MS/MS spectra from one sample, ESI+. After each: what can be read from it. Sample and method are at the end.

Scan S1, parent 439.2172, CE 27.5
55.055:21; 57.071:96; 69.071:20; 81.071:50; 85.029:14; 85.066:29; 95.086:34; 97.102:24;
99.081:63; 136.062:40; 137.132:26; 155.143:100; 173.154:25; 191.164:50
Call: C19H35O11+; most likely C19H34O11 as [M+H]+. No structure assigned. (p = 0.96).
Fragment ions: 191.164 = C10H23O3+; 173.154 = C10H21O2+; 155.143 = C10H19O+; 137.132 = C10H17+; 99.081 = C6H11O+; 97.102 = C7H13+; 95.086 = C7H11+; 85.066 = C5H9O+; 85.029 = C4H5O2+; 81.071 = C6H9+; 69.071 = C5H9+; 57.071 = C4H9+; 55.055 = C4H7+

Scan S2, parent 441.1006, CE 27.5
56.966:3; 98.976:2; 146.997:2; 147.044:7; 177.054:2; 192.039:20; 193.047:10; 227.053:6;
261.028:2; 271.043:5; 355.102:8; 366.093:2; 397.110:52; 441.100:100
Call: C17H22NaO12+; most likely C17H22O12 as [M+Na]+. No structure assigned. Likely class: Organooxygen compounds. (p = 0.97).
Candidates for C17H22O12 [M+Na]+, with the chance of each: 0.13 COc1cc(O)cc(OC)c1OC1OC(COC(=O)CC(=O)O)C(O)C(O)C1O (in silico); 0.11 COc1cc(OC2OC(COC(=O)CC(=O)O)C(O)C(O)C2O)cc(OC)c1O (in silico); 0.76 none of these
Fragment ions: 441.100 = precursor; 397.110 = C16H22NaO10+ loss of CO2; 355.102 = C16H19O9+ loss of CH3NaO3; 271.043 = C9H12NaO8+; 227.053 = C8H12NaO6+; 193.047 = C8H10NaO4+; 192.039 = C8H9NaO4+•; 177.054 = C10H9O3+; 147.044 = C9H7O2+

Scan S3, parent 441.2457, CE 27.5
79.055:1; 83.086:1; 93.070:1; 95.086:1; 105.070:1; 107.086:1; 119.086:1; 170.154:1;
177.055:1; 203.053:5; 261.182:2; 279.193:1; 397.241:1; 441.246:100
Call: C21H38NaO8+; most likely C21H38O8 as [M+Na]+. No structure assigned. (p = 0.93).
Fragment ions: 441.246 = precursor; 279.193 = C15H28NaO3+; 261.182 = C15H26NaO2+; 203.053 = C6H12NaO6+; 177.055 = C10H9O3+; 119.086 = C9H11+; 107.086 = C8H11+; 105.070 = C8H9+; 95.086 = C7H11+; 93.070 = C7H9+; 83.086 = C6H11+; 79.055 = C6H7+

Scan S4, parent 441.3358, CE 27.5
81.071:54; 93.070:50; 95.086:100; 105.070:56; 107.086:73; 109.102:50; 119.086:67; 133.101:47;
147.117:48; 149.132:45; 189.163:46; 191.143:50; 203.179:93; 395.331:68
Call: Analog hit: Ursolic acid | CC1CCC2(C(=O)O)CCC3(C)C(=CCC4C5(C)CCC(O)C(C)(C)C5CCC43C)C2C1C | [M+H]+ | delta -16.0313 | -CH4. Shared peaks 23, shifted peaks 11. That gives C29H44O3 ([M+H]+). The link is tentative.
Fragment ions: 395.331 = C28H43O+ loss of CH2O2; 203.179 = C15H23+; 191.143 = C13H19O+; 189.163 = C14H21+; 149.132 = C11H17+; 147.117 = C11H15+; 133.101 = C10H13+; 119.086 = C9H11+; 109.102 = C8H13+; 107.086 = C8H11+; 105.070 = C8H9+; 95.086 = C7H11+; 93.070 = C7H9+; 81.071 = C6H9+

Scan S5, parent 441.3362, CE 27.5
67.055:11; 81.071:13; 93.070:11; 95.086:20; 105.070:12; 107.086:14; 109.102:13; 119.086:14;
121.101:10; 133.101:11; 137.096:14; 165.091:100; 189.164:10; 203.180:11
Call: The ion is C29H45O3+. (p = 1.00).
Candidates, with the chance of each: 0.18 Vatiquinone, CC(C)=CCCC(C)=CCCC(C)=CCCC(C)(O)CCC1=C(C)C(=O)C(C)=C(C)C1=O as [M+H]+; 0.04 13'-hydroxy-alpha-tocotrienol, CC(=CCCC(C)=CCCC(C)=CCCC1(C)CCc2c(C)c(O)c(C)c(C)c2O1)CO as [M+H]+; 0.04 CC(=CCCC(C)=CCCC(C)=CCCC(C)(O)CCc1c(C)c(O)c(C)c(C)c1O)CO as [M+H-H2O]+; 0.74 none of these
Fragment ions: 203.180 = C15H23+; 189.164 = C14H21+; 165.091 = C10H13O2+; 137.096 = C9H13O+; 133.101 = C10H13+; 121.101 = C9H13+; 119.086 = C9H11+; 109.102 = C8H13+; 107.086 = C8H11+; 105.070 = C8H9+; 95.086 = C7H11+; 93.070 = C7H9+; 81.071 = C6H9+; 67.055 = C5H7+

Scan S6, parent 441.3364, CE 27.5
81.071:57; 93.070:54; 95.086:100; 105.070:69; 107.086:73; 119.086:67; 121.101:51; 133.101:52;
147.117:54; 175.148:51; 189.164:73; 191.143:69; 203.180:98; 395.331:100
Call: Level 3: related to the [M+H]+ ion of Ursolic acid, CC1CCC2(C(=O)O)CCC3(C)C(=CCC4C5(C)CCC(O)C(C)(C)C5CCC43C)C2C1C, with -CH4 (-16.0313 Da). (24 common, 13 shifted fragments) So [M+H]+ of C29H44O3. The scaffold is a hypothesis.
Fragment ions: 395.331 = C28H43O+ loss of CH2O2; 203.180 = C15H23+; 191.143 = C13H19O+; 189.164 = C14H21+; 175.148 = C13H19+; 147.117 = C11H15+; 133.101 = C10H13+; 121.101 = C9H13+; 119.086 = C9H11+; 107.086 = C8H11+; 105.070 = C8H9+; 95.086 = C7H11+; 93.070 = C7H9+; 81.071 = C6H9+

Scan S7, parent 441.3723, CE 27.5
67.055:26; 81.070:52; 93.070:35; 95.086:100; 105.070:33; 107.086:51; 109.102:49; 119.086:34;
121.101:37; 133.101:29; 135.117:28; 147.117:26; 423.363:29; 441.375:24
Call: The ion is C30H49O2+. Likely class: Prenol lipids. (p = 1.00).
Candidates for C30H48O2 [M+H]+, with the chance of each: 0.08 allobetulone, CC1(C)CCC23CCC4(C)C(CCC5C6(C)CCC(=O)C(C)(C)C6CCC54C)C2C1OC3; 0.04 Betulinaldehyde, C=C(C)C1CCC2(C=O)CCC3(C)C(CCC4C5(C)CCC(O)C(C)(C)C5CCC43C)C12; 0.04 CC1(C)CCC23CCC4(C)C(CCC5C6(C)C(=O)CCC(C)(C)C6CCC54C)C2C1OC3; 0.03 C=C(C=O)C1CCC2(C)CCC3(C)C(CCC4C5(C)CCC(O)C(C)(C)C5CCC43C)C12; 0.81 none of these
Fragment ions: 441.375 = precursor; 423.363 = C30H47O+ loss of H2O; 147.117 = C11H15+; 135.117 = C10H15+; 133.101 = C10H13+; 121.101 = C9H13+; 119.086 = C9H11+; 109.102 = C8H13+; 107.086 = C8H11+; 105.070 = C8H9+; 95.086 = C7H11+; 93.070 = C7H9+; 81.070 = C6H9+; 67.055 = C5H7+

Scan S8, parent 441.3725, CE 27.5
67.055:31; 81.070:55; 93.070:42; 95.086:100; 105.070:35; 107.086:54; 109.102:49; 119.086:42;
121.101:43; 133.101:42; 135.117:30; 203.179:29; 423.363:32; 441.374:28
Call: The ion is C30H49O2+. Likely class: Prenol lipids. (p = 1.00).
Candidates for C30H48O2 [M+H]+, with the chance of each: 0.08 allobetulone, CC1(C)CCC23CCC4(C)C(CCC5C6(C)CCC(=O)C(C)(C)C6CCC54C)C2C1OC3; 0.04 Betulinaldehyde, C=C(C)C1CCC2(C=O)CCC3(C)C(CCC4C5(C)CCC(O)C(C)(C)C5CCC43C)C12; 0.04 CC1(C)CCC23CCC4(C)C(CCC5C6(C)C(=O)CCC(C)(C)C6CCC54C)C2C1OC3; 0.03 C=C(C=O)C1CCC2(C)CCC3(C)C(CCC4C5(C)CCC(O)C(C)(C)C5CCC43C)C12; 0.81 none of these
Fragment ions: 441.374 = precursor; 423.363 = C30H47O+ loss of H2O; 203.179 = C15H23+; 135.117 = C10H15+; 133.101 = C10H13+; 121.101 = C9H13+; 119.086 = C9H11+; 109.102 = C8H13+; 107.086 = C8H11+; 105.070 = C8H9+; 95.086 = C7H11+; 93.070 = C7H9+; 81.070 = C6H9+; 67.055 = C5H7+

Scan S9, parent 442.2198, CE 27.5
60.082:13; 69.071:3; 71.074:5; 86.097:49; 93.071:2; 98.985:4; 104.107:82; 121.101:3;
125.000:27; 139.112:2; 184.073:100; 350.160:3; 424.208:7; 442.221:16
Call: C18H37NO9P+; most likely C18H36NO9P as [M+H]+. No structure assigned. Likely class: Glycerophospholipids. (p = 0.90).
Fragment ions: 442.221 = precursor; 184.073 = C5H15NO4P+; 125.000 = C2H6O4P+; 104.107 = C5H14NO+; 98.985 = H4O4P+; 86.097 = C5H12N+; 60.082 = C3H10N+

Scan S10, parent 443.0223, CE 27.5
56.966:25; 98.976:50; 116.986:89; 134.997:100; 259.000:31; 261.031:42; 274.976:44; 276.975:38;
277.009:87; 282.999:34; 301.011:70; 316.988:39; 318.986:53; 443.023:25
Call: Unassigned.

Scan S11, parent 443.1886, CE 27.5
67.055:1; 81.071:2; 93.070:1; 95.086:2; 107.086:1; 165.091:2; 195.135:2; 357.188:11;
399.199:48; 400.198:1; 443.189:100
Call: C19H32NaO10+; most likely C19H32O10 as [M+Na]+. No structure assigned. (p = 0.96).
Fragment ions: 443.189 = precursor; 399.199 = C18H32NaO8+ loss of CO2; 357.188 = C16H30NaO7+ loss of C3H2O3; 195.135 = C10H20NaO2+

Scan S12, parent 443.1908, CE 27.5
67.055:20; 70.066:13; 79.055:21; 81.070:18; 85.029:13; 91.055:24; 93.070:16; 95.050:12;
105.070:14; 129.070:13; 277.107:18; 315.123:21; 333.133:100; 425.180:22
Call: C21H31O10+ fits the precursor and fragments; [M+H]+ of C21H30O10. Structure not assigned.
Fragment ions: 425.180 = C21H29O9+ loss of H2O; 333.133 = C18H21O6+; 315.123 = C18H19O5+; 277.107 = C15H17O5+; 129.070 = C10H9+; 105.070 = C8H9+; 95.050 = C6H7O+; 93.070 = C7H9+; 91.055 = C7H7+; 85.029 = C4H5O2+; 81.070 = C6H9+; 79.055 = C6H7+; 67.055 = C5H7+

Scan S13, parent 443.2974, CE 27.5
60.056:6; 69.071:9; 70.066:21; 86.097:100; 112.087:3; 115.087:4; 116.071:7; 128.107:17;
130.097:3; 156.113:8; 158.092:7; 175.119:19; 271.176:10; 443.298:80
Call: C20H39N6O5+; most likely C20H38N6O5 as [M+H]+. No structure assigned. (p = 0.99).
Candidates for C20H38N6O5 [M+H]+, with the chance of each: 0.30 Leupeptin acid, CC(=O)NC(CC(C)C)C(=O)NC(CC(C)C)C(=O)NC(CCCN=C(N)N)C(=O)O; 0.70 none of these
Fragment ions: 443.298 = precursor; 271.176 = C12H23N4O3+; 175.119 = C6H15N4O2+; 158.092 = C6H12N3O2+; 156.113 = C7H14N3O+; 128.107 = C7H14NO+; 116.071 = C5H10NO2+; 115.087 = C5H11N2O+; 86.097 = C5H12N+; 70.066 = C4H8N+; 69.071 = C5H9+

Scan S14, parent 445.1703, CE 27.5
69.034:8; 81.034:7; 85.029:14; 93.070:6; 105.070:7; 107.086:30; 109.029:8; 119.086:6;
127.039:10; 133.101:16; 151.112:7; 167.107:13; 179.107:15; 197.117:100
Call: C20H29O11+; most likely C20H28O11 as [M+H]+. No structure assigned. (p = 0.98).
Candidates for C20H28O11 [M+H]+, with the chance of each: 0.11 CC1(C)CC(OC2OC(COC(=O)CC(=O)O)C(O)C(O)C2O)CC2(C)OC(=O)C=C12 (in silico); 0.89 none of these
Fragment ions: 197.117 = C11H17O3+; 179.107 = C11H15O2+; 167.107 = C10H15O2+; 151.112 = C10H15O+; 133.101 = C10H13+; 127.039 = C6H7O3+; 119.086 = C9H11+; 109.029 = C6H5O2+; 107.086 = C8H11+; 105.070 = C8H9+; 93.070 = C7H9+; 85.029 = C4H5O2+; 81.034 = C5H5O+; 69.034 = C4H5O+

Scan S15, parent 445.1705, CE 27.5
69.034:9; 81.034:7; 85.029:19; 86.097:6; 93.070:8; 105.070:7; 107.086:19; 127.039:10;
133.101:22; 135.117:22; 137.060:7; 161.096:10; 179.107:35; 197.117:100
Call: C20H29O11+; most likely C20H28O11 as [M+H]+. No structure assigned. (p = 0.98).
Candidates for C20H28O11 [M+H]+, with the chance of each: 0.11 CC1(C)CC(OC2OC(COC(=O)CC(=O)O)C(O)C(O)C2O)CC2(C)OC(=O)C=C12 (in silico); 0.89 none of these
Fragment ions: 197.117 = C11H17O3+; 179.107 = C11H15O2+; 161.096 = C11H13O+; 137.060 = C8H9O2+; 135.117 = C10H15+; 133.101 = C10H13+; 127.039 = C6H7O3+; 107.086 = C8H11+; 105.070 = C8H9+; 93.070 = C7H9+; 85.029 = C4H5O2+; 81.034 = C5H5O+; 69.034 = C4H5O+

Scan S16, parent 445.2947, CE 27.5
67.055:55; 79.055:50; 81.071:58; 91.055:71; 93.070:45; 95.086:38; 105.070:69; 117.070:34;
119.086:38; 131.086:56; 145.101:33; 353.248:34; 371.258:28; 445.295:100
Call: The ion is C27H41O5+. (p = 0.99).
Fragment ions: 445.295 = precursor; 371.258 = C24H35O3+ loss of C3H6O2; 353.248 = C24H33O2+ loss of C3H8O3; 145.101 = C11H13+; 131.086 = C10H11+; 119.086 = C9H11+; 117.070 = C9H9+; 105.070 = C8H9+; 95.086 = C7H11+; 93.070 = C7H9+; 91.055 = C7H7+; 81.071 = C6H9+; 79.055 = C6H7+; 67.055 = C5H7+

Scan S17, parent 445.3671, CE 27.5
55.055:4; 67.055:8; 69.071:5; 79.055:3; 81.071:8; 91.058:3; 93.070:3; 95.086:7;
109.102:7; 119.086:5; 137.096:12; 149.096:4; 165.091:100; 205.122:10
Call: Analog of alpha-TOCHOPHERYL ACETATE (CC(=O)Oc1c(C)c(C)c2c(c1C)CCC(C)(CCCC(C)CCCC(C)CCCC(C)C)O2); mass difference -28.0313, -C2H4. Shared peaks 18, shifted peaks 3. Likely C29H48O3, observed as [M+H]+. Likely change: C2H4 fewer (chain two carbons shorter). Treat the relationship as a lead only.
Fragment ions: 165.091 = C10H13O2+; 149.096 = C10H13O+; 137.096 = C9H13O+; 119.086 = C9H11+; 109.102 = C8H13+; 95.086 = C7H11+; 93.070 = C7H9+; 81.071 = C6H9+; 79.055 = C6H7+; 69.071 = C5H9+; 67.055 = C5H7+; 55.055 = C4H7+

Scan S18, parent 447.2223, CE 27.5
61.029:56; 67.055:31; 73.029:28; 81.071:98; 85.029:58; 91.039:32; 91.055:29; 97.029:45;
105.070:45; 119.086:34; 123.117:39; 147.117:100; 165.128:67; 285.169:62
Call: The ion is C21H35O10+. (p = 0.99).
Fragment ions: 285.169 = C15H25O5+; 165.128 = C11H17O+; 147.117 = C11H15+; 123.117 = C9H15+; 119.086 = C9H11+; 105.070 = C8H9+; 97.029 = C5H5O2+; 91.055 = C7H7+; 91.039 = C3H7O3+; 85.029 = C4H5O2+; 81.071 = C6H9+; 73.029 = C3H5O2+; 67.055 = C5H7+; 61.029 = C2H5O2+

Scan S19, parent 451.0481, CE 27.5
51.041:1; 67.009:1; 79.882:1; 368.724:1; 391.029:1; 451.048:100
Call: Not annotated.

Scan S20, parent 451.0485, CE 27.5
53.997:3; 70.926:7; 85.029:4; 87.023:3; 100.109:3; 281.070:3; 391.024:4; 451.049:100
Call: Unassigned.

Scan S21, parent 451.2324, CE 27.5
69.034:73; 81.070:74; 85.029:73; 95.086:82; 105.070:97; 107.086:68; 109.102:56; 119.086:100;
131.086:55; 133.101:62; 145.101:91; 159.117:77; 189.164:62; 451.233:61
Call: The ion is C24H35O8+. (p = 0.95).
Fragment ions: 451.233 = precursor; 189.164 = C14H21+; 159.117 = C12H15+; 145.101 = C11H13+; 133.101 = C10H13+; 131.086 = C10H11+; 119.086 = C9H11+; 109.102 = C8H13+; 107.086 = C8H11+; 105.070 = C8H9+; 95.086 = C7H11+; 85.029 = C4H5O2+; 81.070 = C6H9+; 69.034 = C4H5O+

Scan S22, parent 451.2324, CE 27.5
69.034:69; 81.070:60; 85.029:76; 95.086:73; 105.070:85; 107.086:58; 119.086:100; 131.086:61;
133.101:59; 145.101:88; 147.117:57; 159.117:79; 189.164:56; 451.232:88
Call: The ion is C24H35O8+. (p = 0.95).
Fragment ions: 451.232 = precursor; 189.164 = C14H21+; 159.117 = C12H15+; 147.117 = C11H15+; 145.101 = C11H13+; 133.101 = C10H13+; 131.086 = C10H11+; 119.086 = C9H11+; 107.086 = C8H11+; 105.070 = C8H9+; 95.086 = C7H11+; 85.029 = C4H5O2+; 81.070 = C6H9+; 69.034 = C4H5O+

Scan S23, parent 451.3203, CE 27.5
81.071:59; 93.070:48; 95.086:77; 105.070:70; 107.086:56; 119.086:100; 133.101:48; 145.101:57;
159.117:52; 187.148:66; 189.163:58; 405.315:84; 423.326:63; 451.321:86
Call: Level 3: related to the [M+H]+ ion of a known compound, CC1(C(=O)O)CCC2(C)CCC3(C)C(=C2C1)CC(=O)C1C2(C)CCC(=O)C(C)(C)C2CCC13C, with -H2O (-18.0106 Da). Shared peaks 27, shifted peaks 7. Ion formula C30H43O3+. Most simply water lost: an anhydro form, or an in-source dehydration ion of the same compound, position undetermined. The scaffold is a hypothesis.
Fragment ions: 451.321 = precursor; 423.326 = C29H43O2+ loss of CO; 405.315 = C29H41O+ loss of CH2O2; 189.163 = C14H21+; 187.148 = C14H19+; 159.117 = C12H15+; 145.101 = C11H13+; 133.101 = C10H13+; 119.086 = C9H11+; 107.086 = C8H11+; 105.070 = C8H9+; 95.086 = C7H11+; 93.070 = C7H9+; 81.071 = C6H9+

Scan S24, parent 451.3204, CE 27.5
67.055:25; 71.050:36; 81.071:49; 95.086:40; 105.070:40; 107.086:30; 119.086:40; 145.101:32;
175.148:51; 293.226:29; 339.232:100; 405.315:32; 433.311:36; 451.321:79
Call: The ion is C30H43O3+. Likely class: Prenol lipids. (p = 1.00).
Fragment ions: 451.321 = precursor; 433.311 = C30H41O2+ loss of H2O; 405.315 = C29H41O+ loss of CH2O2; 339.232 = C23H31O2+; 293.226 = C22H29+; 175.148 = C13H19+; 145.101 = C11H13+; 119.086 = C9H11+; 107.086 = C8H11+; 105.070 = C8H9+; 95.086 = C7H11+; 81.071 = C6H9+; 71.050 = C4H7O+; 67.055 = C5H7+

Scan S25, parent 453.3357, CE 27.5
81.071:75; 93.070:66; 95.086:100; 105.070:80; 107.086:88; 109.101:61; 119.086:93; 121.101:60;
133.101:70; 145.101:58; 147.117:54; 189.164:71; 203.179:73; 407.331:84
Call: The ion is C30H45O3+. Likely class: Prenol lipids. (p = 1.00).
Fragment ions: 407.331 = C29H43O+ loss of CH2O2; 203.179 = C15H23+; 189.164 = C14H21+; 147.117 = C11H15+; 145.101 = C11H13+; 133.101 = C10H13+; 121.101 = C9H13+; 119.086 = C9H11+; 109.101 = C8H13+; 107.086 = C8H11+; 105.070 = C8H9+; 95.086 = C7H11+; 93.070 = C7H9+; 81.071 = C6H9+

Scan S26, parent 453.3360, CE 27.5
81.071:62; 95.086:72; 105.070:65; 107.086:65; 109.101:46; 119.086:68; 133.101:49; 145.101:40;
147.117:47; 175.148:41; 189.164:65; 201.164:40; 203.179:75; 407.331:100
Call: The ion is C30H45O3+. Likely class: Prenol lipids. (p = 1.00).
Fragment ions: 407.331 = C29H43O+ loss of CH2O2; 203.179 = C15H23+; 201.164 = C15H21+; 189.164 = C14H21+; 175.148 = C13H19+; 147.117 = C11H15+; 145.101 = C11H13+; 133.101 = C10H13+; 119.086 = C9H11+; 109.101 = C8H13+; 107.086 = C8H11+; 105.070 = C8H9+; 95.086 = C7H11+; 81.071 = C6H9+

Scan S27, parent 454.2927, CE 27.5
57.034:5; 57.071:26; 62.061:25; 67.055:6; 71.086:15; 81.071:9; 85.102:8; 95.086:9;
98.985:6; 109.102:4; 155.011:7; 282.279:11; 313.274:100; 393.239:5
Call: lysophosphatidylethanolamine; LPE 16:0; C21H44NO7P; [M+H]+. Branching and the place of the chain on the backbone are not determined.
Fragment ions: 393.239 = C19H38O6P+ loss of C2H7NO; 313.274 = C19H37O3+; 282.279 = C18H36NO+; 155.011 = C3H8O5P+; 109.102 = C8H13+; 98.985 = H4O4P+; 95.086 = C7H11+; 85.102 = C6H13+; 81.071 = C6H9+; 71.086 = C5H11+; 67.055 = C5H7+; 62.061 = C2H8NO+; 57.071 = C4H9+; 57.034 = C3H5O+

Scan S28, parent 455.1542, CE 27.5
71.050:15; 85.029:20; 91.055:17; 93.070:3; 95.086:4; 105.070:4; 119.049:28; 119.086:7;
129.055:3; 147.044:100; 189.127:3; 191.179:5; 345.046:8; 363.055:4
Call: The ion is C21H27O11+. (p = 1.00).
Fragment ions: 345.046 = C13H13O11+; 191.179 = C14H23+; 147.044 = C9H7O2+; 119.086 = C9H11+; 119.049 = C8H7O+; 95.086 = C7H11+; 91.055 = C7H7+; 85.029 = C4H5O2+; 71.050 = C4H7O+

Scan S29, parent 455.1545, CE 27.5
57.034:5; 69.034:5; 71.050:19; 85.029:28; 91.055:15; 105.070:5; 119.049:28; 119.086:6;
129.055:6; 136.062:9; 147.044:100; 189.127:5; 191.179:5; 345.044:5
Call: The ion is C21H27O11+. (p = 1.00).
Fragment ions: 345.044 = C13H13O11+; 191.179 = C14H23+; 189.127 = C13H17O+; 147.044 = C9H7O2+; 129.055 = C6H9O3+; 119.086 = C9H11+; 119.049 = C8H7O+; 105.070 = C8H9+; 91.055 = C7H7+; 85.029 = C4H5O2+; 71.050 = C4H7O+; 69.034 = C4H5O+; 57.034 = C3H5O+

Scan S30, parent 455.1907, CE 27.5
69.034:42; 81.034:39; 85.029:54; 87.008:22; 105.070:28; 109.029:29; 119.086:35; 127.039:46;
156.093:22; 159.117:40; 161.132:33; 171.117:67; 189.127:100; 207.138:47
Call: The ion is C22H31O10+. (p = 0.99).
Fragment ions: 207.138 = C13H19O2+; 189.127 = C13H17O+; 171.117 = C13H15+; 161.132 = C12H17+; 159.117 = C12H15+; 156.093 = C12H12+•; 127.039 = C6H7O3+; 119.086 = C9H11+; 109.029 = C6H5O2+; 105.070 = C8H9+; 87.008 = C3H3O3+; 85.029 = C4H5O2+; 81.034 = C5H5O+; 69.034 = C4H5O+

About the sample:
Source given for the study: Sesbania cannabina
Mass spectrometer: Q Exactive
Title: Reference metabolome of Sesbania cannabina, several tissues, redundant spectra removed
